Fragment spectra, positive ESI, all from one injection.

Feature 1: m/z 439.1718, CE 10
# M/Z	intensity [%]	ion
263.139	100	C14H19N2O3+
439.170	10	precursor
Result: C20H27N2O9+; most likely C20H26N2O9 as [M+H]+. No structure assigned. Estimated probability 0.97.
Candidates for C20H26N2O9 [M+H]+, with the chance of each: CC(C)C1NC(=O)C(Cc2ccc(OC3OC(C(=O)O)C(O)C(O)C3O)cc2)NC1=O (in silico) 0.21 | other 0.79

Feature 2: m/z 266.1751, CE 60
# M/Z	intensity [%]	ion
56.965	35
58.065	19	C3H8N+
67.054	12	C5H7+
79.054	27	C6H7+
81.070	37	C6H9+
84.044	12	C4H6NO+
84.081	7	C5H10N+
84.960	19
91.054	19	C7H7+
95.049	12	C6H7O+
105.070	7	C8H9+
107.049	100	C7H7O+
109.065	9	C7H9O+
110.060	15	C6H8NO+
116.966	18
120.081	8	C8H10N+
131.974	7
132.080	7	C9H10N+
137.059	9	C8H9O2+
176.001	7
194.012	12
196.028	9
Result: The ion is C15H24NO3+. Estimated probability 0.95.

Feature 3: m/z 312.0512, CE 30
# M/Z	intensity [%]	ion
73.028	4	C3H5O2+
85.028	10	C4H5O2+
97.028	4	C5H5O2+
127.039	7	C6H7O3+
144.009	4
144.980	12	CH5O6S+
149.021	14	C6H6NaO3+
151.039	30	C8H7O3+
152.031	6	C5H7NNaO3+
162.055	5	C9H8NO2+
162.991	7
180.088	5
181.072	65	C6H13O6+
182.996	7	C4H7O6S+
186.019	100
201.007	7
223.082	10
224.035	6	C8H11NNaO3S+ (C3H4O3 lost)
225.019	7	C8H10NaO4S+ (C3H5NO2 lost)
243.017	9
270.041	10	C9H13NNaO5S+ (C2H2O lost)
312.052	18	precursor
Result: C11H15NNaO6S+; most likely C11H15NO6S as [M+Na]+. No structure assigned. Likely class: Carboxylic acids and derivatives. Estimated probability 0.92.

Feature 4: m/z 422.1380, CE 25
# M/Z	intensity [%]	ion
70.065	2
84.044	3
114.066	2
136.076	5	C8H10NO+
178.228	6
185.137	2
227.060	3
236.023	6	C7H10NO6S+
241.064	6
241.097	4
246.075	3
246.113	10	C14H16NO3+
255.113	16	C15H15N2O2+
256.974	4
283.108	36	C16H15N2O3+
288.071	5
299.056	3
300.058	7
301.118	100	C16H17N2O4+
304.030	2
309.081	8
422.140	4	precursor
Result: The ion is C19H24N3O6S+. Estimated probability 0.96.

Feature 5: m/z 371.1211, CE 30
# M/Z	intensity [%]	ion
95.049	9	C6H7O+
110.060	12	C6H8NO+
115.033	8	C4H7N2S+
125.006	15	C6H5OS+
128.028	12	C4H6N3S+
138.092	9	C8H12NO+
139.033	40	C6H7N2S+
156.059	100	C6H10N3S+
168.048	15	C8H10NOS+
174.016	22	C5H8N3S2+
182.011	13
188.031	29	C6H10N3S2+
200.049	50
210.006	16
217.010	7	C7H9N2O2S2+
228.017	19
232.021	32	C7H10N3O2S2+
236.086	7	C11H14N3OS+
253.997	9
270.043	23
282.073	10	C12H16N3OS2+ (C3H7NO2 lost)
326.063	26	C13H16N3O3S2+ (C2H7N lost)
Result: C15H23N4O3S2+; most likely C15H22N4O3S2 as [M+H]+. No structure assigned. Estimated probability 0.96.

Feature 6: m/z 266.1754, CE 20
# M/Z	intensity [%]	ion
58.065	15	C3H8N+
81.070	6	C6H9+
84.044	6	C4H6NO+
86.060	7	C4H8NO+
105.033	6	C7H5O+
109.065	16	C7H9O+
130.050	12	C5H8NO3+
137.060	98	C8H9O2+
138.063	7
180.995	9
194.013	10
198.021	6
203.118	9
204.011	12
220.096	6
222.021	15
225.019	6
243.032	7
243.055	7
248.092	10
248.165	7	C15H22NO2+ (H2O lost)
266.175	100	precursor
Result: The ion is C15H24NO3+. Estimated probability 0.99.

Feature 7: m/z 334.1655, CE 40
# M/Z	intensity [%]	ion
192.033	5
199.076	4	C13H11O2+
208.006	3
208.029	5
210.044	7
213.091	4	C14H13O2+
216.079	4	C13H12O3+•
225.091	3	C15H13O2+
242.094	8	C15H14O3+•
254.016	4
254.965	7
257.004	4
260.105	11	C15H16O4+•
270.011	3
272.027	6
272.999	3
286.121	4	C17H18O4+•
288.022	7
298.144	4	C18H20NO3+ (2 H2O lost)
316.155	13	C18H22NO4+ (H2O lost)
317.163	19	C18H23NO4+•
334.165	100	precursor
Result: C18H24NO5+; most likely C18H23NO5 as [M+H]+. No structure assigned. Estimated probability 0.99.

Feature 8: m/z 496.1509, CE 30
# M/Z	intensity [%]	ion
105.034	10	C7H5O+
202.098	2
210.044	2
220.108	2
236.024	15
237.027	7
241.072	100	C12H9N4O2+
254.034	9
255.038	5
264.099	7
273.045	3
275.060	5	C10H5F2N8+
328.105	4
335.056	2
362.093	12	C13H10F2N9O2+
376.138	2
393.984	2
398.074	9
409.116	5	C18H14FN8O3+ (H6FNO3 lost)
411.996	5
478.140	4
496.150	40	precursor
Result: Ion C18H20F2N9O6+; neutral C18H19F2N9O6, RDBE 13; structure open.

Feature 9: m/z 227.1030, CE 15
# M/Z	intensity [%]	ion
184.097	3	C9H14NO3+ (HNCO lost)
199.015	2
204.018	1
209.128	1
210.077	26	C10H12NO4+ (NH3 lost)
222.044	1
227.103	100	precursor
Result: The ion is C10H15N2O4+. Estimated probability 0.99.
Candidates for C10H14N2O4 [M+H]+, with the chance of each: Porphobilinogen, NCc1[nH]cc(CCC(=O)O)c1CC(=O)O 0.19 | 5-amino-2-(furan-2-ylmethylamino)-5-oxopentanoic acid, NC(=O)CCC(NCc1ccco1)C(=O)O 0.04 | other 0.77

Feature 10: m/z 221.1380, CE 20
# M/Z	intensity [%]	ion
89.060	100	C4H9O2+
90.977	8
95.086	6	C7H11+
116.975	6
131.986	16
132.969	12
133.086	35	C6H13O3+ (C4H8O2 lost)
149.996	9
160.965	15
161.096	8
161.133	6
165.055	14
174.992	13
175.112	12
178.975	5
179.107	15
193.002	7
193.122	9
197.972	19
203.107	8
203.179	5
215.983	8
Result: C10H21O5+; most likely C10H20O5 as [M+H]+. No structure assigned. Estimated probability 0.94.
Candidates, with the chance of each: 15-Crown-5, C1COCCOCCOCCOCCO1 as [M+H]+ 0.50 | pentaethylene glycol, OCCOCCOCCOCCOCCO as [M+H-H2O]+ 0.14 | other 0.36

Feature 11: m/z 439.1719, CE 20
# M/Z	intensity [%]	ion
136.076	2
235.144	3
263.053	2
263.089	2
263.139	100	C14H19N2O3+
270.153	2
281.019	11
375.196	8
Result: C20H27N2O9+; most likely C20H26N2O9 as [M+H]+. No structure assigned. Likely class: Organooxygen compounds. Estimated probability 0.95.
Candidates for C20H26N2O9 [M+H]+, with the chance of each: CC(C)C1NC(=O)C(Cc2ccc(OC3OC(C(=O)O)C(O)C(O)C3O)cc2)NC1=O (in silico) 0.21 | other 0.79

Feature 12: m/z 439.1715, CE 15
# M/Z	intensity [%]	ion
263.139	100	C14H19N2O3+
281.019	3
375.195	6
Result: C20H27N2O9+; most likely C20H26N2O9 as [M+H]+. No structure assigned. Likely class: Organooxygen compounds. Estimated probability 0.97.
Candidates for C20H26N2O9 [M+H]+, with the chance of each: CC(C)C1NC(=O)C(Cc2ccc(OC3OC(C(=O)O)C(O)C(O)C3O)cc2)NC1=O (in silico) 0.21 | other 0.79

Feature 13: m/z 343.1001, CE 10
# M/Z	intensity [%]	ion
167.068	31	C7H12NaO3+
176.038	1
177.042	1
199.021	1
217.032	1
343.100	100	precursor
Result: C13H20NaO9+; most likely C13H20O9 as [M+Na]+. No structure assigned. Estimated probability 0.99.

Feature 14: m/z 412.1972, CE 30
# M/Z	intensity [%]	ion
175.112	3
218.082	4	C12H12NO3+
218.118	2
218.154	30	C14H20NO+
236.092	19	C12H14NO4+
236.129	17	C13H18NO3+
236.165	100	C14H22NO2+
394.187	8	C20H28NO7+ (H2O lost)
412.197	68	precursor
Result: The ion is C20H30NO8+. Estimated probability 0.97.

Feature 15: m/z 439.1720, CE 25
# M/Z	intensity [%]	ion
72.081	2
114.066	2
136.076	15	C8H10NO+
141.018	3
157.098	2
178.227	3
235.144	11	C13H19N2O2+
263.139	100	C14H19N2O3+
281.019	6
375.197	2
Result: C20H27N2O9+; most likely C20H26N2O9 as [M+H]+. No structure assigned. Estimated probability 0.93.
Candidates for C20H26N2O9 [M+H]+, with the chance of each: CC(C)C1NC(=O)C(Cc2ccc(OC3OC(C(=O)O)C(O)C(O)C3O)cc2)NC1=O (in silico) 0.21 | other 0.79

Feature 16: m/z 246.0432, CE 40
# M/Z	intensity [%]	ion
85.029	25	C4H5O2+
121.029	100	C7H5O2+
Result: The ion is C9H12NO5S+. Estimated probability 0.97.

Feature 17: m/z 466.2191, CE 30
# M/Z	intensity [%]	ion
127.087	7	C6H11N2O+
130.065	9	C9H8N+
144.081	22	C10H10N+
156.081	53	C11H10N+
168.081	8	C12H10N+
177.055	23	C10H9O3+
183.092	43	C12H11N2+
184.076	11	C12H10NO+
212.071	12	C13H10NO2+
240.102	11	C15H14NO2+
244.097	14	C14H14NO3+
258.113	34	C15H16NO3+
276.123	33	C15H18NO4+
287.139	36	C16H19N2O3+
290.139	9	C16H20NO4+
294.134	30	C15H20NO5+
304.166	8	C16H22N3O3+
328.166	100	C18H22N3O3+
329.150	10	C18H21N2O4+
370.176	20	C20H24N3O4+ (C2H8O4 lost)
430.198	11	C22H28N3O6+ (2 H2O lost)
431.182	11	C22H27N2O7+ (H2O + NH3 lost)
Result: C22H32N3O8+; most likely C22H31N3O8 as [M+H]+. No structure assigned. Estimated probability 0.98.

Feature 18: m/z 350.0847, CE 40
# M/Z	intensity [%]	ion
68.049	7	C4H6N+
105.034	5	C7H5O+
114.066	7
123.943	5
138.037	6
146.060	25	C9H8NO+
162.091	14	C10H12NO+
174.053	100	C8H9NNaO2+
192.034	6
196.843	5
204.034	7
210.969	18
215.118	14
222.044	15
223.005	6
247.053	5
248.023	7
264.041	5
266.033	11
304.138	9
306.044	6
324.054	11
Result: Acetaminophen glucuronide, CC(=O)Nc1ccc(OC2OC(C(=O)O)C(O)C(O)C2O)cc1 or a close isomer (C14H17NO8, [M+Na]+). Estimated probability 0.92.
Candidates for C14H17NO8 [M+Na]+, with the chance of each: Acetaminophen glucuronide, CC(=O)Nc1ccc(OC2OC(C(=O)O)C(O)C(O)C2O)cc1 0.37 | CC(=O)Nc1ccccc1OC1OC(C(=O)O)C(O)C(O)C1O 0.08 | other 0.55

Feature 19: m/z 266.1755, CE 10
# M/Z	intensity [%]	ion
58.065	2	C3H8N+
137.060	1	C8H9O2+
224.985	1
225.018	1
248.165	3	C15H22NO2+ (H2O lost)
266.175	100	precursor
Result: C15H24NO3+; most likely C15H23NO3 as [M+H]+. No structure assigned. Estimated probability 0.83.

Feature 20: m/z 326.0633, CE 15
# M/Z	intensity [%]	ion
95.049	1
110.060	7	C6H8NO+
115.033	3	C4H7N2S+
128.028	1	C4H6N3S+
132.012	2	C4H6NO2S+
139.033	6	C6H7N2S+
156.059	34	C6H10N3S+
168.048	9	C8H10NOS+
174.016	10	C5H8N3S2+
180.066	1
200.049	25	C7H10N3O2S+
217.010	5	C7H9N2O2S2+
222.070	1
231.026	1
232.021	2	C7H10N3O2S2+ (C6H6O lost)
254.042	3	C10H12N3OS2+ (C3H4O2 lost)
265.048	1
266.060	4	C11H12N3O3S+ (C2H4S lost)
282.073	9	C12H16N3OS2+ (CO2 lost)
308.053	2	C13H14N3O2S2+ (H2O lost)
309.037	4	C13H13N2O3S2+ (NH3 lost)
326.063	100	precursor
Result: C13H16N3O3S2+; most likely C13H15N3O3S2 as [M+H]+. No structure assigned. Estimated probability 0.97.

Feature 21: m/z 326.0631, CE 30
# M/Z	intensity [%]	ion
110.060	13	C6H8NO+
115.033	13	C4H7N2S+
118.065	23	C8H8N+
119.069	16
125.006	12	C6H5OS+
128.028	31	C4H6N3S+
132.012	21	C4H6NO2S+
139.033	100	C6H7N2S+
147.005	9	C4H7N2S2+
154.044	23	C6H8N3S+
156.059	67	C6H10N3S+
168.048	50	C8H10NOS+
174.016	17	C5H8N3S2+
194.039	11	C8H8N3OS+
200.049	31	C7H10N3O2S+
208.006	24	C9H6NO3S+
209.009	24	C10H9OS2+
217.010	11	C7H9N2O2S2+
254.042	12	C10H12N3OS2+ (C3H4O2 lost)
265.052	10
308.027	9
326.064	19	precursor
Result: C13H16N3O3S2+; most likely C13H15N3O3S2 as [M+H]+. No structure assigned. Estimated probability 0.96.

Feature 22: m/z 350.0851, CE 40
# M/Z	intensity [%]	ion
82.065	5	C5H8N+
84.081	4	C5H10N+
85.029	6	C4H5O2+
114.066	4
146.060	36	C9H8NO+
149.024	11	C8H5O3+
151.039	18	C8H7O3+
174.053	100	C8H9NNaO2+
174.092	4
182.118	21	C10H16NO2+
204.033	12
210.969	12
215.118	26
222.020	7
222.044	28
223.004	15
240.055	6
248.023	9
266.034	21
284.045	5
306.045	7
324.055	9
Result: Acetaminophen glucuronide, CC(=O)Nc1ccc(OC2OC(C(=O)O)C(O)C(O)C2O)cc1 or a close isomer (C14H17NO8, [M+Na]+). Estimated probability 0.90.
Candidates for C14H17NO8 [M+Na]+, with the chance of each: Acetaminophen glucuronide, CC(=O)Nc1ccc(OC2OC(C(=O)O)C(O)C(O)C2O)cc1 0.37 | CC(=O)Nc1ccccc1OC1OC(C(=O)O)C(O)C(O)C1O 0.08 | other 0.55

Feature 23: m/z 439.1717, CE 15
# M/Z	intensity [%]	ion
263.089	3
263.139	100	C14H19N2O3+
281.019	2
375.196	4
439.172	4	precursor
Result: C20H27N2O9+; most likely C20H26N2O9 as [M+H]+. No structure assigned. Estimated probability 0.97.
Candidates for C20H26N2O9 [M+H]+, with the chance of each: CC(C)C1NC(=O)C(Cc2ccc(OC3OC(C(=O)O)C(O)C(O)C3O)cc2)NC1=O (in silico) 0.21 | other 0.79

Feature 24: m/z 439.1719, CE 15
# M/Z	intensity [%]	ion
114.066	2
263.139	100	C14H19N2O3+
281.020	2
375.195	4
Result: C20H27N2O9+; most likely C20H26N2O9 as [M+H]+. No structure assigned. Likely class: Organooxygen compounds. Estimated probability 0.97.
Candidates for C20H26N2O9 [M+H]+, with the chance of each: CC(C)C1NC(=O)C(Cc2ccc(OC3OC(C(=O)O)C(O)C(O)C3O)cc2)NC1=O (in silico) 0.21 | other 0.79

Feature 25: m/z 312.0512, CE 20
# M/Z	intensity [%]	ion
144.980	2
149.020	9	C6H6NaO3+
151.039	6	C8H7O3+
152.031	6	C5H7NNaO3+
181.072	20	C6H13O6+
183.008	3
186.019	100
187.023	3
223.082	3
224.035	3
243.017	2
270.041	6	C9H13NNaO5S+ (C2H2O lost)
312.051	98	precursor
Result: C11H15NNaO6S+; most likely C11H15NO6S as [M+Na]+. No structure assigned. Estimated probability 0.98.

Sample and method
Organism listed for the study: Homo sapiens
Title: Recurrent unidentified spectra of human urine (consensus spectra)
